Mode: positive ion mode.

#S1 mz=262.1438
82.0653;0.01 (C5H8N+ loss of C10H12O3)
93.0696;0.01 (C7H9+ loss of C8H11NO3)
98.0602;0.01 (C5H8NO+ loss of C10H12O2)
109.0647;0.01 (C7H9O+ loss of C8H11NO2)
110.0601;0.02 (C6H8NO+ loss of C9H12O2)
111.0440;0.01 (C6H7O2+ loss of C9H13NO)
126.0548;0.02 (C6H8NO2+ loss of C9H12O)
127.0756;0.01 (C7H11O2+ loss of C8H9NO)
127.0864;0.01
138.0554;0.01 (C7H8NO2+ loss of C8H12O)
142.0499;0.09 (C6H8NO3+ loss of C9H12)
142.0861;0.01 (C7H12NO2+ loss of C8H8O)
143.0720;0.01
146.0971;0.01 (C10H12N+ loss of C5H8O3)
152.0707;0.02 (C8H10NO2+ loss of C7H10O)
167.0701;0.02 (C9H11O3+ loss of C6H9N)
168.0658;0.02 (C8H10NO3+ loss of C7H10)
169.0977;0.01
181.0863;0.01 (C10H13O3+ loss of C5H7N)
188.1076;0.01 (C12H14NO+ loss of C3H6O2)
190.1219;0.01 (C12H16NO+ loss of C3H4O2)
198.1292;0.01
199.0601;0.01
200.0919;0.01
202.1063;0.01
202.1232;0.01 (C13H16NO+ loss of C2H4O2)
216.1030;0.01 (C13H14NO2+ loss of C2H6O)
216.1384;0.01 (C14H18NO+ loss of CH2O2)
220.1175;0.01
227.0916;0.02
230.1029;0.01
234.0403;0.01
244.0974;0.01
244.1347;0.04
245.1137;0.03
262.1442;1.00 (C15H20NO3+ (precursor))
Call: Ion formula C15H20NO3+; adduct and structure open. RT 2.0 min.

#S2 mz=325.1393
93.0702;0.01
101.0597;0.01
109.0650;0.01
131.0856;0.01
138.0548;0.02 (C7H8NO2+ loss of C8H13NO4)
159.0804;0.02 (C11H11O+ loss of C4H10N2O5)
161.0960;0.01
167.0702;0.01
173.0962;0.02 (C12H13O+ loss of C3H8N2O5)
175.1114;0.02 (C12H15O+ loss of C3H6N2O5)
189.0910;0.02 (C12H13O2+ loss of C3H8N2O4)
191.1067;0.01
193.0986;0.02
201.0909;0.01
215.1073;0.01
220.0974;0.02 (C12H14NO3+ loss of C3H7NO3)
235.1460;0.01
237.0877;0.01
245.1268;0.02
246.1121;0.02 (C14H16NO3+ loss of CH5NO3)
261.1242;0.04 (C14H17N2O3+ loss of CH2O2 + H2O)
262.1072;0.04 (C14H16NO4+ loss of CH5NO2)
263.1393;0.04 (C14H19N2O3+ loss of CH2O3)
265.1176;0.02 (C13H17N2O4+ loss of C2H4O2)
279.0958;0.03
279.1336;0.05 (C14H19N2O4+ loss of CH2O2)
280.1197;0.02
289.0816;0.02
289.1182;0.26 (C15H17N2O4+ loss of 2 H2O)
290.1026;0.03 (C15H16NO5+ loss of H2O + NH3)
293.1119;0.02
307.0923;0.05
307.1284;0.37 (C15H19N2O5+ loss of H2O)
307.1648;0.02
308.1119;0.05
325.1400;1.00 (C15H21N2O6+ (precursor))
Call: Ion formula C15H21N2O6+; adduct and structure open. RT 2.0 min.

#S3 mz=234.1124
83.0490;0.01
95.0486;0.01
97.0649;0.01 (C6H9O+ loss of C7H7NO2)
99.0440;0.01
111.0442;0.01
113.0597;0.01
125.0597;0.01
126.0550;0.01
137.0599;0.01
142.0499;0.01
155.1869;0.01
162.0912;0.01
163.0746;0.01
170.0808;0.01
173.0833;0.01
174.0904;0.01
175.0867;0.01
181.0859;0.02 (C10H13O3+ loss of C3H3N)
188.1069;0.23 (C12H14NO+ loss of CH2O2)
190.0486;0.01
190.0859;0.01
190.1229;0.04 (C12H16NO+ loss of CO2)
192.1022;0.01
199.0586;0.01
199.0961;0.02
202.0489;0.01
206.1182;0.04 (C12H16NO2+ loss of CO)
210.9519;0.01
216.0668;0.01
216.1019;0.07 (C13H14NO2+ loss of H2O)
216.1210;0.01
216.1390;0.01
217.1066;0.01
227.2465;0.01
234.1124;1.00 (C13H16NO3+ (precursor))
Call: Ion formula C13H16NO3+; adduct and structure open. RT 2.1 min.

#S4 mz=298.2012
80.0497;0.11 (C5H6N+)
81.0703;0.04 (C6H9+)
83.0859;0.09 (C6H11+)
88.0395;0.08 (C3H6NO2+)
93.0700;0.04 (C7H9+)
95.0855;0.09 (C7H11+)
107.0858;0.03 (C8H11+ loss of C8H17NO4)
109.1015;0.03 (C8H13+ loss of C8H15NO4)
113.0958;0.04 (C7H13O+ loss of C9H15NO3)
119.0853;0.04 (C9H11+ loss of C7H17NO4)
121.1016;0.06
126.0550;0.42 (C6H8NO2+ loss of C10H20O2)
137.0965;0.10 (C9H13O+ loss of C7H15NO3)
140.1075;0.04 (C8H14NO+ loss of C8H14O3)
141.1023;0.04
152.0709;0.05 (C8H10NO2+ loss of C8H18O2)
168.1022;0.37 (C9H14NO2+ loss of C7H14O2)
170.1179;0.04 (C9H16NO2+ loss of C7H12O2)
186.1126;0.69 (C9H16NO3+ loss of C7H12O)
189.0547;0.03
193.1590;0.07 (C13H21O+ loss of C3H7NO3)
208.0968;0.03
234.0767;0.05
234.1134;0.04
238.1082;0.03
238.1420;0.03
240.1601;0.05 (C13H22NO3+ loss of C3H6O)
252.0874;0.06
252.1235;0.07
262.1078;0.05
280.0825;0.07
280.1204;0.09
280.1574;0.06
280.1905;0.50 (C16H26NO3+ loss of H2O)
281.1133;0.08
298.2016;1.00 (C16H28NO4+ (precursor))
Call: Ion formula C16H28NO4+; adduct and structure open. RT 2.1 min.

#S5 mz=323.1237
85.0285;0.04 (C4H5O2+)
95.0491;0.03 (C6H7O+)
99.0439;0.03 (C5H7O2+)
101.0600;0.03 (C5H9O2+)
105.0698;0.03 (C8H9+)
110.0601;0.03 (C6H8NO+)
111.0441;0.03 (C6H7O2+)
122.0602;0.03 (C7H8NO+)
131.0856;0.03 (C10H11+ loss of C5H8N2O6)
145.1011;0.04
159.0805;0.03 (C11H11O+ loss of C4H8N2O5)
159.1166;0.03 (C12H15+ loss of C3H4N2O6)
161.0963;0.03 (C11H13O+ loss of C4H6N2O5)
173.0958;0.03 (C12H13O+ loss of C3H6N2O5)
175.0748;0.03 (C11H11O2+ loss of C4H8N2O4)
189.0911;0.04 (C12H13O2+ loss of C3H6N2O4)
203.1059;0.03 (C13H15O2+ loss of C2H4N2O4)
213.0905;0.04 (C14H13O2+ loss of CH6N2O4)
216.1021;0.04 (C13H14NO2+ loss of C2H5NO4)
232.0984;0.03
233.1282;0.05 (C13H17N2O2+ loss of C2H2O4)
234.1130;0.05 (C13H16NO3+ loss of C2H3NO3)
259.1066;0.05
260.0922;0.04 (C14H14NO4+ loss of CH5NO2)
261.1252;0.07
277.1188;0.12 (C14H17N2O4+ loss of CH2O2)
278.1035;0.04 (C14H16NO5+ loss of CH3NO)
279.1349;0.06 (C14H19N2O4+ loss of CO2)
287.1017;0.10
287.1320;0.03
288.0855;0.03
305.0733;0.03
305.1131;0.33 (C15H17N2O5+ loss of H2O)
305.1490;0.10
306.0984;0.05 (C15H16NO6+ loss of NH3)
323.1239;1.00 (C15H19N2O6+ (precursor))
Call: Ion formula C15H19N2O6+; adduct and structure open. RT 2.1 min.

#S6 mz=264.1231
85.0285;0.01 (C4H5O2+ loss of C10H13NO2)
95.0494;0.01 (C6H7O+ loss of C8H11NO3)
112.0754;0.01 (C6H10NO+ loss of C8H8O3)
120.0807;0.01 (C8H10N+ loss of C6H8O4)
122.0600;0.01 (C7H8NO+ loss of C7H10O3)
138.0553;0.01 (C7H8NO2+ loss of C7H10O2)
140.0708;0.02 (C7H10NO2+ loss of C7H8O2)
148.0753;0.01 (C9H10NO+ loss of C5H8O3)
150.1279;0.06 (C10H16N+ loss of C4H2O4)
163.0995;0.02
176.0701;0.01 (C10H10NO2+ loss of C4H8O2)
176.1066;0.01 (C11H14NO+ loss of C3H4O3)
183.0651;0.01 (C9H11O4+ loss of C5H7N)
186.0916;0.01 (C12H12NO+ loss of C2H6O3)
190.0865;0.02 (C11H12NO2+ loss of C3H6O2)
190.1232;0.01 (C12H16NO+ loss of C2H2O3)
196.0973;0.03 (C10H14NO3+ loss of C4H4O)
200.1077;0.02 (C13H14NO+ loss of CH2O2 + H2O)
202.1227;0.02 (C13H16NO+ loss of CH2O3)
204.1022;0.02 (C12H14NO2+ loss of C2H4O2)
204.1384;0.01
205.0974;0.01
211.0966;0.01 (C11H15O4+ loss of C3H3N)
218.0814;0.01 (C12H12NO3+ loss of C2H6O)
218.1175;0.08 (C13H16NO2+ loss of CH2O2)
219.1140;0.02
220.1339;0.03 (C13H18NO2+ loss of CO2)
222.1135;0.01 (C12H16NO3+ loss of C2H2O)
228.1022;0.02 (C14H14NO2+ loss of 2 H2O)
231.1123;0.02
236.0914;0.01 (C12H14NO4+ loss of C2H4)
246.1125;0.18 (C14H16NO3+ loss of H2O)
246.1353;0.04
246.1539;0.02
247.1099;0.02
264.1239;1.00 (C14H18NO4+ (precursor))
Call: Ion formula C14H18NO4+; adduct and structure open. RT 2.2 min.

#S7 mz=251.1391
83.0493;0.01 (C5H7O+ loss of C8H12N2O2)
93.0700;0.01 (C7H9+ loss of C6H10N2O3)
95.0491;0.01 (C6H7O+ loss of C7H12N2O2)
105.0699;0.01 (C8H9+ loss of C5H10N2O3)
107.0856;0.01 (C8H11+ loss of C5H8N2O3)
111.0440;0.01
131.0859;0.01 (C10H11+ loss of C3H8N2O3)
138.1029;0.01
145.1014;0.01
147.0805;0.01 (C10H11O+ loss of C3H8N2O2)
147.0916;0.01 (C9H11N2+ loss of C4H8O3)
149.0598;0.01 (C9H9O2+ loss of C4H10N2O)
149.0968;0.01 (C10H13O+ loss of C3H6N2O2)
151.0760;0.01
151.0867;0.03 (C8H11N2O+ loss of C5H8O2)
159.0806;0.01 (C11H11O+ loss of C2H8N2O2)
163.0750;0.01 (C10H11O2+ loss of C3H8N2O)
177.0909;0.01 (C11H13O2+ loss of C2H6N2O)
187.1233;0.01 (C12H15N2+ loss of CH2O2 + H2O)
189.1387;0.06 (C12H17N2+ loss of CH2O3)
190.0860;0.03 (C11H12NO2+ loss of C2H7NO)
192.0654;0.01
201.1024;0.01 (C12H13N2O+ loss of CH6O2)
205.0974;0.03 (C11H13N2O2+ loss of C2H6O)
205.1364;0.04
207.1131;0.01 (C11H15N2O2+ loss of C2H4O)
215.0813;0.02
215.1191;0.05
219.1133;0.01 (C12H15N2O2+ loss of CH4O)
223.1107;0.01
223.1443;0.06 (C12H19N2O2+ loss of CO)
233.0434;0.02
233.0928;0.19
233.1289;0.22 (C13H17N2O2+ loss of H2O)
234.1129;0.01 (C13H16NO3+ loss of NH3)
251.1398;1.00 (C13H19N2O3+ (precursor))
Call: Ion formula C13H19N2O3+; adduct and structure open. RT 2.2 min.

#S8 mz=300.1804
84.0812;0.03 (C5H10N+)
111.0444;0.01
138.1283;0.02
155.0714;0.02
186.1125;0.02
214.1077;0.04 (C10H16NO4+ loss of C5H10O)
236.0941;0.03
240.0872;0.02
254.1752;0.70 (C14H24NO3+ loss of CH2O2)
264.0894;0.02
264.1257;0.03
265.1105;0.02
282.0656;0.01
282.0997;0.06
282.1375;0.04
282.1700;0.21 (C15H24NO4+ loss of H2O)
283.0830;0.02
300.1825;1.00 (C15H26NO5+ (precursor))
Call: Ion formula C15H26NO5+; adduct and structure open. RT 2.2 min.

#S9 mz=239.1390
83.0492;0.03 (C5H7O+ loss of C7H12N2O2)
91.0541;0.02 (C7H7+ loss of C5H12N2O3)
93.0700;0.02 (C7H9+ loss of C5H10N2O3)
95.0492;0.03 (C6H7O+ loss of C6H12N2O2)
105.0700;0.04 (C8H9+ loss of C4H10N2O3)
109.0645;0.03 (C7H9O+ loss of C5H10N2O2)
111.0440;0.03 (C6H7O2+ loss of C6H12N2O)
119.0858;0.03 (C9H11+ loss of C3H8N2O3)
121.0646;0.03 (C8H9O+ loss of C4H10N2O2)
123.0800;0.03 (C8H11O+ loss of C4H8N2O2)
133.0645;0.02 (C9H9O+ loss of C3H10N2O2)
133.1014;0.02
135.0801;0.03 (C9H11O+ loss of C3H8N2O2)
137.0599;0.03 (C8H9O2+ loss of C4H10N2O)
147.0804;0.03 (C10H11O+ loss of C2H8N2O2)
149.0959;0.03 (C10H13O+ loss of C2H6N2O2)
151.0755;0.02 (C9H11O2+ loss of C3H8N2O)
151.0866;0.04 (C8H11N2O+ loss of C4H8O2)
151.1230;0.03 (C9H15N2+ loss of C3H4O3)
165.0548;0.04 (C9H9O3+ loss of C3H10N2)
165.1026;0.15 (C9H13N2O+ loss of C3H6O2)
175.0754;0.04 (C11H11O2+ loss of CH8N2O)
175.1238;0.10 (C11H15N2+ loss of CH2O2 + H2O)
177.1386;0.07 (C11H17N2+ loss of CH2O3)
179.0697;0.03 (C10H11O3+ loss of C2H8N2)
179.1064;0.02 (C11H15O2+ loss of CH4N2O)
193.0490;0.05
193.0993;0.10
193.1349;0.10
203.1186;0.19 (C12H15N2O+ loss of 2 H2O)
211.1443;0.07 (C11H19N2O2+ loss of CO)
221.0556;0.03
221.0936;0.08
221.1296;0.26 (C12H17N2O2+ loss of H2O)
222.1129;0.03 (C12H16NO3+ loss of NH3)
239.1393;1.00 (C12H19N2O3+ (precursor))
Call: Ion formula C12H19N2O3+; adduct and structure open. RT 2.3 min.

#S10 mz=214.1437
79.0545;0.01
81.0701;0.01
82.0653;0.02 (C5H8N+ loss of C6H12O3)
88.0394;0.04 (C3H6NO2+ loss of C8H14O)
91.0543;0.04 (C7H7+ loss of C4H13NO3)
93.0700;0.04 (C7H9+ loss of C4H11NO3)
94.0652;0.02 (C6H8N+ loss of C5H12O3)
95.0491;0.05 (C6H7O+ loss of C5H13NO2)
95.0856;0.03 (C7H11+ loss of C4H9NO3)
105.0700;0.03 (C8H9+ loss of C3H11NO3)
107.0856;0.01
109.1012;0.02 (C8H13+ loss of C3H7NO3)
114.0550;0.01
119.0855;0.20 (C9H11+ loss of C2H9NO3)
123.1164;0.01
124.0754;0.02 (C7H10NO+ loss of C4H10O2)
128.0703;0.01
133.1012;0.11
136.1121;0.33 (C9H14N+ loss of C2H6O3)
137.0960;0.02 (C9H13O+ loss of C2H7NO2)
140.0705;0.01
141.0005;0.08
142.0863;0.09 (C7H12NO2+ loss of C4H8O)
143.0703;0.01
154.0500;0.01
154.0865;0.01
154.1227;0.17 (C9H16NO+ loss of C2H4O2)
158.0271;0.03
161.0960;0.02 (C11H13O+ loss of 2 H2O + NH3)
178.1227;0.06 (C11H16NO+ loss of 2 H2O)
179.1064;0.01 (C11H15O2+ loss of H2O + NH3)
196.0240;0.02
196.0602;0.02
196.0964;0.01
196.1332;0.26 (C11H18NO2+ loss of H2O)
214.1438;1.00 (C11H20NO3+ (precursor))
Call: Ion formula C11H20NO3+; adduct and structure open. RT 2.3 min.

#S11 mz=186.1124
81.0701;0.02
84.9598;0.02
85.0649;0.12 (C5H9O+ loss of C4H7NO2)
93.0700;0.08 (C7H9+ loss of C2H7NO3)
98.0602;0.03
109.0650;0.04
111.0805;0.66 (C7H11O+ loss of C2H5NO2)
112.0760;0.02
113.0598;0.08 (C6H9O2+ loss of C3H7NO)
126.0552;0.06 (C6H8NO2+ loss of C3H8O)
126.0914;0.11 (C7H12NO+ loss of C2H4O2)
137.0598;0.22 (C8H9O2+ loss of CH7NO)
144.0657;0.04
155.0704;0.17 (C8H11O3+ loss of CH5N)
158.0811;0.05 (C7H12NO3+ loss of C2H4)
168.1021;1.00 (C9H14NO2+ loss of H2O)
186.1126;1.00 (C9H16NO3+ (precursor))
Call: Ion formula C9H16NO3+; adduct and structure open. RT 2.4 min.

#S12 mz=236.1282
150.0912;0.02
157.0887;0.02
159.1048;0.04
162.0919;0.02
172.1121;0.20 (C12H14N+ loss of CH2O2 + H2O)
173.1190;0.02
174.1279;0.09 (C12H16N+ loss of CH2O3)
176.0707;0.02
176.1070;0.02
190.0864;0.03 (C11H12NO2+ loss of C2H6O)
190.1220;0.08 (C12H16NO+ loss of CH2O2)
192.1022;0.03
200.1071;0.60 (C13H14NO+ loss of 2 H2O)
208.0974;0.02
208.1340;0.02
218.0458;0.02
218.0853;0.06
218.1177;0.75 (C13H16NO2+ loss of H2O)
218.1537;0.04
236.1286;1.00 (C13H18NO3+ (precursor))
Call: C13H18NO3+; most likely C13H17NO3 as [M+H]+. No structure assigned. RT 2.4 min.
Candidates for C13H17NO3 [M+H]+, with the chance of each: Virosine B, O=C1C=C2CC3C(O)CC2(O1)C1CCCCN31: 0.08; O=C1C=C2CC(O)C3CC2(O1)C1CCCCN31: 0.04; none of these: 0.88

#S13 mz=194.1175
79.0543;0.01
80.0497;0.03 (C5H6N+ loss of C6H10O2)
91.0542;0.02 (C7H7+ loss of C4H9NO2)
105.0700;0.01
107.0493;0.02 (C7H7O+ loss of C4H9NO)
124.0394;0.02 (C6H6NO2+ loss of C5H10)
124.0505;0.01
124.0757;0.01
133.1014;0.01
134.0969;0.01 (C9H12N+ loss of C2H4O2)
135.0441;0.33 (C8H7O2+ loss of C3H9N)
136.0756;0.02 (C8H10NO+ loss of C3H6O)
137.0834;0.01
148.0758;0.01
148.1120;0.07 (C10H14N+ loss of CH2O2)
162.0915;0.01 (C10H12NO+ loss of CH4O)
166.0862;0.04 (C9H12NO2+ loss of C2H4)
170.9734;0.01
176.0345;0.02
176.0715;0.02
176.1072;0.21 (C11H14NO+ loss of H2O)
176.1433;0.14
194.1179;1.00 (C11H16NO2+ (precursor))
Call: C11H16NO2+; most likely C11H15NO2 as [M+H]+. No structure assigned. RT 2.4 min.

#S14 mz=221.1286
91.0543;0.02
95.0493;0.01
101.0598;0.01
105.0700;0.02
119.0858;0.01
131.0855;0.01
133.1014;0.02
146.0839;0.09 (C9H10N2+•)
147.0805;0.02
160.0994;0.01
161.0960;0.03 (C11H13O+ loss of CH4N2O)
165.0550;0.02
175.0746;0.02 (C11H11O2+ loss of CH6N2)
175.1233;0.23 (C11H15N2+ loss of CH2O2)
176.1071;0.01
177.1024;0.01
177.1389;0.02
179.1069;0.01
188.0942;0.03
193.1338;0.07 (C11H17N2O+ loss of CO)
203.0326;0.03
203.1181;0.51 (C12H15N2O+ loss of H2O)
221.1286;1.00 (C12H17N2O2+ (precursor))
Call: Ion formula C12H17N2O2+; adduct and structure open. RT 2.4 min.

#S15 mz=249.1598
186.1280;0.03
188.1443;0.04
214.1228;0.08 (C14H16NO+ loss of H2O + NH3)
231.1122;0.03
231.1494;1.00 (C14H19N2O+ loss of H2O)
249.1603;0.22 (C14H21N2O2+ (precursor))
Call: C14H21N2O2+; most likely C14H20N2O2 as [M+H]+. No structure assigned. RT 2.5 min.

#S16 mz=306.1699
83.0493;0.01 (C5H7O+)
97.0285;0.01 (C5H5O2+)
97.0650;0.01 (C6H9O+)
109.0651;0.01 (C7H9O+ loss of C10H15NO3)
110.0967;0.01 (C7H12N+ loss of C10H12O4)
118.0865;0.02 (C5H12NO2+ loss of C12H12O2)
151.0755;0.01 (C9H11O2+ loss of C8H13NO2)
162.1271;0.01 (C11H16N+ loss of C6H8O4)
181.0859;0.01 (C10H13O3+ loss of C7H11NO)
197.0804;0.01 (C10H13O4+ loss of C7H11N)
207.0659;0.01 (C11H11O4+ loss of C6H13N)
207.1018;0.01 (C12H15O3+ loss of C5H9NO)
207.1251;0.01
212.1441;0.01 (C15H18N+ loss of C2H6O4)
216.1747;0.01 (C15H22N+ loss of C2H2O4)
225.0761;0.02
235.0965;0.01 (C13H15O4+ loss of C4H9N)
242.1543;0.01 (C16H20NO+ loss of CH2O2 + H2O)
243.0863;0.01
244.1334;0.01 (C15H18NO2+ loss of C2H6O2)
246.1504;0.01
253.0705;0.01
253.1077;0.01
260.0928;0.01
260.1298;0.01
260.1659;0.01
262.1808;0.01 (C16H24NO2+ loss of CO2)
270.1486;0.01 (C17H20NO2+ loss of 2 H2O)
271.0803;0.02
271.1167;0.01
288.0900;0.01
288.1258;0.03
288.1602;0.11 (C17H22NO3+ loss of H2O)
289.0909;0.01
289.1220;0.01
306.1706;1.00 (C17H24NO4+ (precursor))
Call: Ion formula C17H24NO4+; adduct and structure open. RT 2.5 min.

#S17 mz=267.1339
93.0700;0.03 (C7H9+ loss of C6H10N2O4)
95.0492;0.03 (C6H7O+ loss of C7H12N2O3)
105.0701;0.03 (C8H9+ loss of C5H10N2O4)
107.0855;0.03 (C8H11+ loss of C5H8N2O4)
109.0649;0.02 (C7H9O+ loss of C6H10N2O3)
111.0439;0.02 (C6H7O2+ loss of C7H12N2O2)
119.0856;0.03 (C9H11+ loss of C4H8N2O4)
123.0806;0.02 (C8H11O+ loss of C5H8N2O3)
124.0757;0.02 (C7H10NO+ loss of C6H9NO3)
133.0651;0.03 (C9H9O+ loss of C4H10N2O3)
133.1013;0.02
135.0807;0.03 (C9H11O+ loss of C4H8N2O3)
136.0754;0.02 (C8H10NO+ loss of C5H9NO3)
138.0915;0.02
147.0804;0.03 (C10H11O+ loss of C3H8N2O3)
152.0712;0.02
161.0598;0.03 (C10H9O2+ loss of C3H10N2O2)
161.0963;0.02 (C11H13O+ loss of C2H6N2O3)
166.1230;0.05 (C10H16NO+ loss of C3H3NO3)
175.0754;0.04 (C11H11O2+ loss of C2H8N2O2)
177.0904;0.02
179.0821;0.02 (C9H11N2O2+ loss of C4H8O2)
203.0701;0.03 (C12H11O3+ loss of CH8N2O)
203.1203;0.08
204.1015;0.03 (C12H14NO2+ loss of CH5NO2)
205.1349;0.02
208.0968;0.02 (C11H14NO3+ loss of C2H5NO)
221.0822;0.03
221.1305;0.08
222.1130;0.04 (C12H16NO3+ loss of CH3NO)
231.1135;0.17 (C13H15N2O2+ loss of 2 H2O)
249.0887;0.06
249.1239;0.53 (C13H17N2O3+ loss of H2O)
249.1613;0.03
250.1069;0.04 (C13H16NO4+ loss of NH3)
267.1349;1.00 (C13H19N2O4+ (precursor))
Call: Ion formula C13H19N2O4+; adduct and structure open. RT 2.5 min.

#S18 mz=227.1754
79.0543;0.04 (C6H7+ loss of C6H16N2O2)
81.0700;0.02 (C6H9+ loss of C6H14N2O2)
83.0492;0.02 (C5H7O+ loss of C7H16N2O)
91.0542;0.02 (C7H7+ loss of C5H16N2O2)
93.0701;0.05 (C7H9+ loss of C5H14N2O2)
95.0491;0.03 (C6H7O+ loss of C6H16N2O)
95.0855;0.02 (C7H11+ loss of C5H12N2O2)
96.0808;0.20 (C6H10N+ loss of C6H13NO2)
97.0648;0.04 (C6H9O+ loss of C6H14N2O)
105.0698;0.02 (C8H9+ loss of C4H14N2O2)
107.0853;0.03 (C8H11+ loss of C4H12N2O2)
109.0648;0.03 (C7H9O+ loss of C5H14N2O)
111.0804;0.02 (C7H11O+ loss of C5H12N2O)
113.1079;0.03 (C6H13N2+ loss of C6H10O2)
114.0915;0.14 (C6H12NO+ loss of C6H11NO)
119.0853;0.02 (C9H11+ loss of C3H12N2O2)
121.0647;0.04 (C8H9O+ loss of C4H14N2O)
121.1011;0.03
123.0803;0.02 (C8H11O+ loss of C4H12N2O)
124.0760;0.03 (C7H10NO+ loss of C5H13NO)
125.0596;0.02 (C7H9O2+ loss of C5H14N2)
135.0807;0.04 (C9H11O+ loss of C3H12N2O)
137.0596;0.02
139.0753;0.02 (C8H11O2+ loss of C4H12N2)
149.0593;0.02
149.0960;0.02 (C10H13O+ loss of C2H10N2O)
151.0751;0.02
163.0753;0.06
167.0704;0.07
181.0854;0.06
191.0697;0.04
191.1061;0.02
209.0806;0.06
209.1307;0.02
209.1652;0.23 (C12H21N2O+ loss of H2O)
227.1754;1.00 (C12H23N2O2+ (precursor))
Call: Ion formula C12H23N2O2+; adduct and structure open. RT 2.5 min.

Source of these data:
Source given for the study: environmental samples
Instrument: Q Exactive
This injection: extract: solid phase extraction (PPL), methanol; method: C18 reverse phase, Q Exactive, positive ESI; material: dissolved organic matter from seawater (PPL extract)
Title: Lab ETNP 2017 and 2018
MassIVE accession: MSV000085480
